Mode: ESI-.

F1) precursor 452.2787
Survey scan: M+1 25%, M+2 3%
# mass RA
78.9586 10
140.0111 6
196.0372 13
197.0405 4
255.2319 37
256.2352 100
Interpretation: lysophosphatidylethanolamine; LPE 16:0; C21H44NO7P; [M-H]-. Eluted at 10.2 min. Energy setting: 35.
Fragment ions: 78.9586 O3P- | 140.0111 C2H7NO4P- | 196.0372 C5H11NO5P- | 255.2319 C16H31O2-

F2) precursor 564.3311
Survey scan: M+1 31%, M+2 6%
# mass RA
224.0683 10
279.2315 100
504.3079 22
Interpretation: Lipid: LPC 18:2 (C26H50NO7P, [M+HCOO]-). Eluted at 10.3 min. Energy setting: 35.
Fragment ions: 224.0683 C7H15NO5P- | 279.2315 C18H31O2- | 504.3079 C25H47NO7P-

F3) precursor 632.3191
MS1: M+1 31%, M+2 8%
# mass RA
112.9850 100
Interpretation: Composition C28H52NNaO11P-; not identified further. This ion alone may not settle the call. Confidence 0.96. Eluted at 10.3 min. Energy setting: 35.
Fragment ions: 112.9850 C2H2NaO4-

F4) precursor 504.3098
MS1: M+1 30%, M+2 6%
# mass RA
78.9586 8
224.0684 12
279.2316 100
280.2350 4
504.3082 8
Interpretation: Composition C25H47NO7P-; not identified further. Class: Glycerophospholipids. Confidence 1.00. Eluted at 10.3 min. Energy setting: 35.
Fragment ions: 78.9586 O3P- | 224.0684 C7H15NO5P- | 279.2316 C18H31O2- | 504.3082 C25H47NO7P- precursor

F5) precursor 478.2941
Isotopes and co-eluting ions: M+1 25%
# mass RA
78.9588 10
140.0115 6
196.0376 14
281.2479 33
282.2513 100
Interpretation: [M-H]- of LPE 18:1, C23H46NO7P (rule-based lipid annotation). Eluted at 10.3 min. Energy setting: 35.
Fragment ions: 78.9588 O3P- | 140.0115 C2H7NO4P- | 196.0376 C5H11NO5P- | 281.2479 C18H33O2-

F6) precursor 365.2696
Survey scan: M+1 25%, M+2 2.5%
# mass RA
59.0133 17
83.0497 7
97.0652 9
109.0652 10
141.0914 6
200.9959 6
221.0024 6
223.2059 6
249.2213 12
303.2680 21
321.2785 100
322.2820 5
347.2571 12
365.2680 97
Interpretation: Ion C22H37O4-, likely [M-H]- of C22H38O4; structure open. Class: Fatty Acyls. Confidence 0.98. Eluted at 10.3 min. Energy setting: 35.
Fragment ions: 59.0133 C2H3O2- | 83.0497 C5H7O- | 97.0652 C6H9O- | 109.0652 C7H9O- | 141.0914 C8H13O2- | 223.2059 C15H27O- | 249.2213 C17H29O- | 303.2680 C21H35O- | 321.2785 C21H37O2- | 347.2571 C22H35O3- | 365.2680 C22H37O4- precursor

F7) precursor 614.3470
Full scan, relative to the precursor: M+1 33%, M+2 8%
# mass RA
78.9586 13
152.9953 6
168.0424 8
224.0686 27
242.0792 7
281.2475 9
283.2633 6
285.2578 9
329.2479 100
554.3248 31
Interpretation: [M+HCOO]- of LPC 22:5, C30H52NO7P (rule-based lipid annotation). Double-bond position and branching are not determined. Eluted at 10.4 min. Energy setting: 35.
Fragment ions: 78.9586 O3P- | 152.9953 C3H6O5P- | 168.0424 C4H11NO4P- | 224.0686 C7H15NO5P- | 242.0792 C7H17NO6P- | 281.2475 C18H33O2- | 283.2633 C18H35O2- | 285.2578 C21H33-

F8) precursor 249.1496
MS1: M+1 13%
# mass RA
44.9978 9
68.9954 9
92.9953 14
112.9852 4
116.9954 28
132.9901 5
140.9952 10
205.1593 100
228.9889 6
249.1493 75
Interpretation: Ion C15H21O3-, likely [M-H]- of C15H22O3; structure open. Confidence 0.98. Eluted at 10.4 min. Energy setting: 35.
Fragment ions: 44.9978 CHO2- | 205.1593 C14H21O- | 249.1493 C15H21O3- precursor

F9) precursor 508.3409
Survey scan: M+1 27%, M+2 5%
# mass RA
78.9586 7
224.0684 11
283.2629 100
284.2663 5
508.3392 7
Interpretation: Composition C25H51NO7P-; not identified further. Class: Glycerophospholipids. Confidence 1.00. Eluted at 10.5 min. Energy setting: 35.
Fragment ions: 78.9586 O3P- | 224.0684 C7H15NO5P- | 283.2629 C18H35O2- | 508.3392 C25H51NO7P- precursor

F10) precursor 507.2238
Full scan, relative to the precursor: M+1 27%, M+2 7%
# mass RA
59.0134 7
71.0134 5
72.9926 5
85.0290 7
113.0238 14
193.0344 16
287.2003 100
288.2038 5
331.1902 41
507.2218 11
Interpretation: Ion C26H35O10-, likely [M-H]- of C26H36O10; structure open. Confidence 0.97. Eluted at 10.5 min. Energy setting: 35.
Fragment ions: 59.0134 C2H3O2- | 71.0134 C3H3O2- | 72.9926 C2HO3- | 85.0290 C4H5O2- | 113.0238 C5H5O3- | 193.0344 C6H9O7- | 287.2003 C19H27O2- | 331.1902 C20H27O4- | 507.2218 C26H35O10- precursor

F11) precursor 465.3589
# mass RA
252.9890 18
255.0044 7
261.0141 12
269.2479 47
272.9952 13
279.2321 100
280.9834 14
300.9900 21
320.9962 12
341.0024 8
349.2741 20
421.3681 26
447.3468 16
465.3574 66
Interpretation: Composition C28H49O5-; not identified further. Confidence 0.95. Eluted at 10.6 min. Energy setting: 35.
Fragment ions: 269.2479 C17H33O2- | 279.2321 C18H31O2- | 447.3468 C28H47O4- | 465.3574 C28H49O5- precursor

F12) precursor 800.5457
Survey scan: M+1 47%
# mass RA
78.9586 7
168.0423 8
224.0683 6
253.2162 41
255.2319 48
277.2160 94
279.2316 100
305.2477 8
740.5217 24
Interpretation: Lipid: PC 34:3 (C42H78NO8P, [M+HCOO]-). Eluted at 10.6 min. Energy setting: 35.
Fragment ions: 78.9586 O3P- | 168.0423 C4H11NO4P- | 224.0683 C7H15NO5P- | 253.2162 C16H29O2- | 255.2319 C16H31O2- | 277.2160 C18H29O2- | 279.2316 C18H31O2- | 305.2477 C20H33O2- | 740.5217 C41H75NO8P-

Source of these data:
Species: Homo sapiens
MS platform: Thermo Orbitrap Fusion Lumos Tribrid
Preparation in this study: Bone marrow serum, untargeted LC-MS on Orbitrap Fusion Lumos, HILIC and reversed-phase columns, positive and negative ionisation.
Run details: treatment: CD19 CAR T cell therapy; time: day 28 after CAR T infusion; method: reversed-phase negative; material: bone marrow serum; clinical group: leukemia, short-term responder to CD19 CAR T therapy
Study: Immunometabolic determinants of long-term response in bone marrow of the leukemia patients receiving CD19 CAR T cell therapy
